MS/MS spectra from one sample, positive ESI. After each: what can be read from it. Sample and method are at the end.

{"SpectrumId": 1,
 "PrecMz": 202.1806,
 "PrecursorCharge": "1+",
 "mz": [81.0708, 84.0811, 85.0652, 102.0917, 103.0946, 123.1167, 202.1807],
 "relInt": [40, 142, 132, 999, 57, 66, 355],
 "assignment": ["C6H9+ (loss of C5H15NO2)", "C5H10N+ tetrahydropyridinium (piperidine type)", "C5H9O+ (loss of C6H15NO)", "C5H12NO+ (loss of C6H12O)", "", "C9H15+ (loss of C2H9NO2)", "C11H24NO2+ (precursor)"]}
Annotation: [M+H]+ of 4-Hydroxy-1-(2-hydroxyethyl)-2,2,6,6-tetramethylpiperidine (C11H23NO2); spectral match. OCCN1C(C)(C)CC(O)CC1(C)C. It comes off at 0.3 min.

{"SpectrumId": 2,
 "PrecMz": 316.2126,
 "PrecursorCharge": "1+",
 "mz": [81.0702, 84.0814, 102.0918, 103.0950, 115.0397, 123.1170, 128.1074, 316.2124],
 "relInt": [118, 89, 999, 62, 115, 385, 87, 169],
 "assignment": ["C6H9+", "C5H10N+", "C5H12NO+", "", "C5H7O3+", "C9H15+ (loss of C7H15NO5)", "C7H14NO+ (loss of C9H16O4)", "C16H30NO5+ (precursor)"]}
Annotation: C16H30NO5+; most likely C16H29NO5 as [M+H]+. No structure assigned. Likely class: Fatty Acyls. It comes off at 2.3 min.
Candidates for C16H29NO5 [M+H]+, with the chance of each: COC(=O)CCC(=O)OCCN1C(C)(C)CC(O)CC1(C)C: 0.11; CC1(C)CC(OC(=O)CCCC(=O)O)CC(C)(C)N1CCO (in silico): 0.03; COC(=O)CCC(=O)OC1CC(C)(C)N(CCO)C(C)(C)C1 (in silico): 0.03; none of these: 0.83

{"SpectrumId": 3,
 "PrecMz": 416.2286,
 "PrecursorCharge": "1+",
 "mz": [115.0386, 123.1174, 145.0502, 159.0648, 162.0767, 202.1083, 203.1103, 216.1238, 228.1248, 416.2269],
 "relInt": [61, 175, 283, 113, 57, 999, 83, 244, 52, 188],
 "assignment": ["C5H7O3+", "C9H15+", "C6H9O4+", "C7H11O4+", "C6H12NO4+", "C9H16NO4+", "", "C10H18NO4+", "C11H18NO4+ (loss of C9H16O4)", "C20H34NO8+ (precursor)"]}
Annotation: C20H34NO8+; most likely C20H33NO8 as [M+H]+. No structure assigned. It comes off at 2.9 min.
Candidates for C20H33NO8 [M+H]+, with the chance of each: COC(=O)CCC(=O)OC1CC(C)(C)N(CCOC(=O)CCC(=O)O)C(C)(C)C1 (in silico): 0.21; none of these: 0.79

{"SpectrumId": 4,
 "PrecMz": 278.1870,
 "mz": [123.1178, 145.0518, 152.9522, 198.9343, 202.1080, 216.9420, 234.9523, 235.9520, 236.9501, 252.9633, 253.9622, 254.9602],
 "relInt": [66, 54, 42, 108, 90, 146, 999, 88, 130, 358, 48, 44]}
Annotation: No annotation. It comes off at 3.0 min.

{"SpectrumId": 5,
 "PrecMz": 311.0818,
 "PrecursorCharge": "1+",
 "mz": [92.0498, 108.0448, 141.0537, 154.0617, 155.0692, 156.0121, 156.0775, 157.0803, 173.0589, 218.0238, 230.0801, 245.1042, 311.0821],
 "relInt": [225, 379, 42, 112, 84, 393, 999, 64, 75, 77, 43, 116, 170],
 "assignment": ["C6H6N+", "C6H6NO+", "", "C6H8N3O2+ (loss of C6H7NO2S)", "", "C6H6NO2S+ (loss of C6H9N3O2)", "C6H10N3O2+ (loss of C6H5NO2S)", "", "", "C6H8N3O4S+ (loss of C6H7N)", "", "C12H13N4O2+ (loss of H2O2S)", "C12H15N4O4S+ (precursor)"]}
Annotation: The ion is C12H15N4O4S+. Likely class: Benzene and substituted derivatives. It comes off at 3.8 min.

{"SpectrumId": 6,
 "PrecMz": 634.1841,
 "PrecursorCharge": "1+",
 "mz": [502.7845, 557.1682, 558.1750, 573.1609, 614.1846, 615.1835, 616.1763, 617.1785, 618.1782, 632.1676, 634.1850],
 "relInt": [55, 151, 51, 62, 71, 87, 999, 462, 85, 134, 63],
 "assignment": ["", "", "", "", "", "", "C25H24F2N9O8+ (loss of H2O)", "", "", "", "C25H26F2N9O9+ (precursor)"]}
Annotation: C25H26F2N9O9+ fits the precursor and fragments; [M+H]+ of C25H25F2N9O9. Structure not assigned. It comes off at 5.9 min.

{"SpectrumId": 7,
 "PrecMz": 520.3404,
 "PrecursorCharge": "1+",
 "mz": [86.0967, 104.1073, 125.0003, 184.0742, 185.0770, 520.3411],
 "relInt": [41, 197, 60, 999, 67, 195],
 "assignment": ["C5H12N+", "C5H14NO+", "C2H6O4P+", "C5H15NO4P+", "", "C26H51NO7P+ (precursor)"]}
Annotation: [M+H]+ of LPC 18:2, C26H50NO7P (rule-based lipid annotation). It comes off at 6.2 min.

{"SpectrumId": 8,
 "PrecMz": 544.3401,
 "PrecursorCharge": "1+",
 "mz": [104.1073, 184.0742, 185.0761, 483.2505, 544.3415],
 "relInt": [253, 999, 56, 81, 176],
 "assignment": ["C5H14NO+", "C5H15NO4P+", "", "", "C28H51NO7P+ (precursor)"]}
Annotation: Lipid: LPC 20:4 (C28H50NO7P, [M+H]+). It comes off at 6.2 min.

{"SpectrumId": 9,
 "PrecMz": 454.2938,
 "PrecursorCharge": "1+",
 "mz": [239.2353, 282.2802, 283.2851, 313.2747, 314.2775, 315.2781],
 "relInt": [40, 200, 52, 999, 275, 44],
 "assignment": ["", "C18H36NO+ (loss of C3H9O6P)", "", "C19H37O3+ (loss of C2H8NO4P)", "", ""]}
Annotation: Lipid: LPE 16:0 (C21H44NO7P, [M+H]+). It comes off at 6.4 min.

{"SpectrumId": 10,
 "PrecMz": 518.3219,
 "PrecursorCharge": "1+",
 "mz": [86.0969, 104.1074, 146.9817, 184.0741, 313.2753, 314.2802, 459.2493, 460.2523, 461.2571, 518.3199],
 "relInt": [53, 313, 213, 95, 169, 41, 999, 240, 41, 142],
 "assignment": ["C5H12N+", "C5H14NO+", "C2H5NaO4P+", "", "C19H37O3+", "", "C21H41NaO7P+ (loss of C3H9N)", "", "", "C24H50NNaO7P+ (precursor)"]}
Annotation: [M+Na]+ of C24H50NO7P. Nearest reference: LPC 16:0; the fit is partial. Belongs to lysophosphatidylcholine. It comes off at 6.4 min.

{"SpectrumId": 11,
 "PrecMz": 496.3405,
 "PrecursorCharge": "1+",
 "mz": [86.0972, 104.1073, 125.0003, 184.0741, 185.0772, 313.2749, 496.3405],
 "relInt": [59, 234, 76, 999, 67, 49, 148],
 "assignment": ["C5H12N+", "C5H14NO+", "C2H6O4P+", "C5H15NO4P+", "", "C19H37O3+ (loss of C5H14NO4P)", "C24H51NO7P+ (precursor)"]}
Annotation: [M+H]+ of LPC 16:0, C24H50NO7P (rule-based lipid annotation). Branching and the place of the chain on the backbone are not determined. It comes off at 6.4 min.

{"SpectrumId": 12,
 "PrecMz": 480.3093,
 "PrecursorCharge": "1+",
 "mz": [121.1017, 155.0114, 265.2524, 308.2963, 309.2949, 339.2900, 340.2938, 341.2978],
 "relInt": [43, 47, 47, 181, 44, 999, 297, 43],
 "assignment": ["C9H13+", "C3H8O5P+", "C18H33O+", "C20H38NO+ (loss of C3H9O6P)", "", "C21H39O3+ (loss of C2H8NO4P)", "", ""]}
Annotation: LPE 18:1, C23H46NO7P, [M+H]+; lysophosphatidylethanolamine by its class-specific fragments. It comes off at 6.5 min.

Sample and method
Sample origin: Mus musculus
Instrument: impact
Preparation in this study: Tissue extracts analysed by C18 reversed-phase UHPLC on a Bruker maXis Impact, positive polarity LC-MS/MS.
Treatment: Candida colonization
Method: C18 RP-UHPLC positive maXis Impact
Material: cervix
